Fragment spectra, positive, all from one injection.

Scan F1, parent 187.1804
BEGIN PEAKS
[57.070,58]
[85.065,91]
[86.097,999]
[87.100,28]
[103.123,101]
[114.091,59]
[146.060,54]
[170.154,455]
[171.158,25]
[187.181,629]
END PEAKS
Ion formula C10H23N2O+; adduct and structure open. Estimated probability 1.00. Elutes at 1.3 min.
Fragment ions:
57.070 C4H9+
85.065 C5H9O+
86.097 C5H12N+
103.123 C5H15N2+
114.091 C6H12NO+
170.154 C10H20NO+
187.181 C10H23N2O+ (precursor)

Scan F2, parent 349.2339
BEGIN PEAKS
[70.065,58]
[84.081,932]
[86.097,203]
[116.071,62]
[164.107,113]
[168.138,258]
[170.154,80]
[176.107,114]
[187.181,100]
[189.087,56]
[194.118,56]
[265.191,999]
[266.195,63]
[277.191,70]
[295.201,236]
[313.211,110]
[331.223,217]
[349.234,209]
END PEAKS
Likely formula C16H32N2O6 ([M+H]+, ion C16H33N2O6+). Class: Organooxygen compounds. Estimated probability 0.83. Elutes at 1.1 min.
Fragment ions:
70.065 C4H8N+
84.081 C5H10N+
86.097 C5H12N+
116.071 C5H10NO2+
164.107 C10H14NO+
168.138 C10H18NO+
170.154 C10H20NO+
176.107 C11H14NO+
187.181 C10H23N2O+
189.087 C7H13N2O4+
265.191 C15H25N2O2+
277.191 C16H25N2O2+
295.201 C16H27N2O3+
313.211 C16H29N2O4+
331.223 C16H31N2O5+
349.234 C16H33N2O6+ (precursor)

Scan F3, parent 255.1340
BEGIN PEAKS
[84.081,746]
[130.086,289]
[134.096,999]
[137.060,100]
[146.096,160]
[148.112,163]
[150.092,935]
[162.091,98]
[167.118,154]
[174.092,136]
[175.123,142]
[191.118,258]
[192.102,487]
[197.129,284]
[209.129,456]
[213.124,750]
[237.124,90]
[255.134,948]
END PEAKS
Likely formula C12H18N2O4 ([M+H]+, ion C12H19N2O4+). Class: Carboxylic acids and derivatives. Estimated probability 0.95. Elutes at 1.2 min.
Possible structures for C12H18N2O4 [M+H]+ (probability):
pyrraline, NC(CCCCn1c(C=O)ccc1CO)C(=O)O: 0.16
Pyridosine, Cc1cc(=O)c(O)cn1CCCCC(N)C(=O)O: 0.05
Furosine, NC(CCCCNCC(=O)c1ccco1)C(=O)O: 0.04
other: 0.75
Fragment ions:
84.081 C5H10N+
130.086 C6H12NO2+
134.096 C9H12N+
137.060 C8H9O2+
146.096 C10H12N+
148.112 C10H14N+
150.092 C9H12NO+
162.091 C10H12NO+
167.118 C9H15N2O+
174.092 C11H12NO+
175.123 C11H15N2+
191.118 C11H15N2O+
192.102 C11H14NO2+
197.129 C10H17N2O2+
209.129 C11H17N2O2+
213.124 C10H17N2O3+
237.124 C12H17N2O3+
255.134 C12H19N2O4+ (precursor)

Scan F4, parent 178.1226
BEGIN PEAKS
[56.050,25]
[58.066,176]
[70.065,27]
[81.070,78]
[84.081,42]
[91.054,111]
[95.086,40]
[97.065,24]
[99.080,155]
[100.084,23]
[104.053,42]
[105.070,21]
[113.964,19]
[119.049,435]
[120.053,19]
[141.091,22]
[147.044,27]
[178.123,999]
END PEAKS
Ion formula C11H16NO+; adduct and structure open. Estimated probability 1.00. Elutes at 1.3 min.
Possible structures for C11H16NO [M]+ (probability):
(2-formylphenyl)methyl-trimethylazanium, C[N+](C)(C)Cc1ccccc1C=O: 0.20
(3-formylphenyl)methyl-trimethylazanium, C[N+](C)(C)Cc1cccc(C=O)c1: 0.18
trimethyl(phenacyl)azanium, C[N+](C)(C)CC(=O)c1ccccc1: 0.08
(4-formylphenyl)methyl-trimethylazanium, C[N+](C)(C)Cc1ccc(C=O)cc1: 0.05
other: 0.49
Fragment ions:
56.050 C3H6N+
58.066 C3H8N+
70.065 C4H8N+
81.070 C6H9+
84.081 C5H10N+
91.054 C7H7+
95.086 C7H11+
97.065 C6H9O+
99.080 C6H11O+
105.070 C8H9+
119.049 C8H7O+
178.123 C11H16NO+ (precursor)

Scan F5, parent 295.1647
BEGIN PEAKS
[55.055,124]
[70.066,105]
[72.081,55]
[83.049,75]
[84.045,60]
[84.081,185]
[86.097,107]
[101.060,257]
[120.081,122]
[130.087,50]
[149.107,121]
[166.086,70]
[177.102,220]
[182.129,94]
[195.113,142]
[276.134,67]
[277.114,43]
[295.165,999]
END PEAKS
Best ion formula, uncertain: C15H23N2O4+. Estimated probability 0.78. Elutes at 1.3 min.
Fragment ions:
55.055 C4H7+
70.066 C4H8N+
72.081 C4H10N+
83.049 C5H7O+
84.045 C4H6NO+
84.081 C5H10N+
86.097 C5H12N+
101.060 C5H9O2+
120.081 C8H10N+
130.087 C6H12NO2+
149.107 C9H13N2+
166.086 C9H12NO2+
177.102 C10H13N2O+
195.113 C10H15N2O2+
295.165 C15H23N2O4+ (precursor)

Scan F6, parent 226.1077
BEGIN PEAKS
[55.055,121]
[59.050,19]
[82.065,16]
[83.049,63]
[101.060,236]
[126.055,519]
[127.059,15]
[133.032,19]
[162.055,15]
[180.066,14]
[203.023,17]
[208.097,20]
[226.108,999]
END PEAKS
Likely formula C11H15NO4 ([M+H]+, ion C11H16NO4+). Estimated probability 0.95. Elutes at 1.1 min.
Possible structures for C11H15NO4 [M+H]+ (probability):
5-(3-hydroxy-2-methyl-4-oxo-1-pyridinyl)pentanoic acid, Cc1c(O)c(=O)ccn1CCCCC(=O)O: 0.17
Cc1cc(O)cc(=O)n1CCCCC(=O)O (in silico): 0.06
other: 0.77
Fragment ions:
55.055 C4H7+
83.049 C5H7O+
101.060 C5H9O2+
126.055 C6H8NO2+
226.108 C11H16NO4+ (precursor)

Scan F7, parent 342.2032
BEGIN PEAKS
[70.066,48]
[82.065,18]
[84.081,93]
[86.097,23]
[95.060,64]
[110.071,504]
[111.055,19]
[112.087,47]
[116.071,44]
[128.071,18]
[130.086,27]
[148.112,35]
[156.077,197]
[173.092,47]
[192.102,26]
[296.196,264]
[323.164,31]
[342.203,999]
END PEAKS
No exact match. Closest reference: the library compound, CCCCCCCCC(=O)NC(Cc1c[nH]cn1)C(=O)O ([M+H]+ 296.1969), shifted by +46.0055 (+CH2O2). (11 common, 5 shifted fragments) Formula C16H27N3O5, [M+H]+. The scaffold is a hypothesis. Elutes at 1.2 min.
Fragment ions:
70.066 C4H8N+
84.081 C5H10N+
86.097 C5H12N+
95.060 C5H7N2+
110.071 C5H8N3+
111.055 C5H7N2O+
112.087 C5H10N3+
116.071 C5H10NO2+
130.086 C6H12NO2+
156.077 C6H10N3O2+
296.196 C15H26N3O3+
342.203 C16H28N3O5+ (precursor)

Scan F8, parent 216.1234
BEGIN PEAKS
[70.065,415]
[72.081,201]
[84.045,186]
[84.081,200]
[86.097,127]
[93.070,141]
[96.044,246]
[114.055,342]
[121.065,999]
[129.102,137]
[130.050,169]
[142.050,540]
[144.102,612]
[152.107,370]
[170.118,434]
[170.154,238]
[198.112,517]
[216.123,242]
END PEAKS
Likely formula C10H17NO4 ([M+H]+, ion C10H18NO4+). Estimated probability 0.92. Elutes at 1.1 min.
Possible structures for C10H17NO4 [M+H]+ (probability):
C=C(C)CCNC(CCC(=O)O)C(=O)O (in silico): 0.11
monascumic acid, CC(C)CC1(C(=O)O)CC(C)(C(=O)O)N1: 0.07
other: 0.82
Fragment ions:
70.065 C4H8N+
72.081 C4H10N+
84.045 C4H6NO+
84.081 C5H10N+
86.097 C5H12N+
93.070 C7H9+
96.044 C5H6NO+
114.055 C5H8NO2+
121.065 C8H9O+
130.050 C5H8NO3+
142.050 C6H8NO3+
144.102 C7H14NO2+
152.107 C9H14NO+
170.118 C9H16NO2+
198.112 C10H16NO3+
216.123 C10H18NO4+ (precursor)

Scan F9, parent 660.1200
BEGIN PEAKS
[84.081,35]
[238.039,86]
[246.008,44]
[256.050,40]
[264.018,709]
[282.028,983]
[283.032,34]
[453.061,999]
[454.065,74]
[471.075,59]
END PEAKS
Not annotated. Elutes at 1.1 min.

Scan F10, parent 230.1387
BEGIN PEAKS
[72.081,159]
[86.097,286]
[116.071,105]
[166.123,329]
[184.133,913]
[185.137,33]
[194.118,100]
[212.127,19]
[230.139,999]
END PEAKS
Likely formula C11H19NO4 ([M+H]+, ion C11H20NO4+). Estimated probability 0.98. Elutes at 1.1 min.
Fragment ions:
72.081 C4H10N+
86.097 C5H12N+
116.071 C5H10NO2+
166.123 C10H16NO+
184.133 C10H18NO2+
194.118 C11H16NO2+
230.139 C11H20NO4+ (precursor)

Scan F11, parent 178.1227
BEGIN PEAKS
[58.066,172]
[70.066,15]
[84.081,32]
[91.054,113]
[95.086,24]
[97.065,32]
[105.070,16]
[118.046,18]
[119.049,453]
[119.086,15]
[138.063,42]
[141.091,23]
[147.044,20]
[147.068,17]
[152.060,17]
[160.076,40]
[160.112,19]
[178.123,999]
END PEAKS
Ion formula C11H16NO+; adduct and structure open. Estimated probability 1.00. Elutes at 1.1 min.
Possible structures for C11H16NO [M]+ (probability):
(2-formylphenyl)methyl-trimethylazanium, C[N+](C)(C)Cc1ccccc1C=O: 0.16
trimethyl(phenacyl)azanium, C[N+](C)(C)CC(=O)c1ccccc1: 0.09
(3-formylphenyl)methyl-trimethylazanium, C[N+](C)(C)Cc1cccc(C=O)c1: 0.06
other: 0.69
Fragment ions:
58.066 C3H8N+
84.081 C5H10N+
91.054 C7H7+
95.086 C7H11+
97.065 C6H9O+
119.049 C8H7O+
160.112 C11H14N+
178.123 C11H16NO+ (precursor)

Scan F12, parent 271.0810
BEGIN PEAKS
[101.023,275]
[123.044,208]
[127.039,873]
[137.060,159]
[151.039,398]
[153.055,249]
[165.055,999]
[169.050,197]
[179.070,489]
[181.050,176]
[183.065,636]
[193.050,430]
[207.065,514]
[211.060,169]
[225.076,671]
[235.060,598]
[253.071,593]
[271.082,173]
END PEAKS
Formula only (level 4): C12H14O7, [M+H]+. Elutes at 1.2 min.
Fragment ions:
101.023 C4H5O3+
123.044 C7H7O2+
127.039 C6H7O3+
137.060 C8H9O2+
151.039 C8H7O3+
153.055 C8H9O3+
165.055 C9H9O3+
169.050 C8H9O4+
179.070 C10H11O3+
181.050 C9H9O4+
183.065 C9H11O4+
193.050 C10H9O4+
207.065 C11H11O4+
211.060 C10H11O5+
225.076 C11H13O5+
235.060 C12H11O5+
253.071 C12H13O6+
271.082 C12H15O7+ (precursor)

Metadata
Acquired on: Q Exactive
Run type: blank
Method: C18 positive ESI, Q Exactive
Study: Amerindians UrbanizationGradient
Keywords: feces, urine, skin, urban
MassIVE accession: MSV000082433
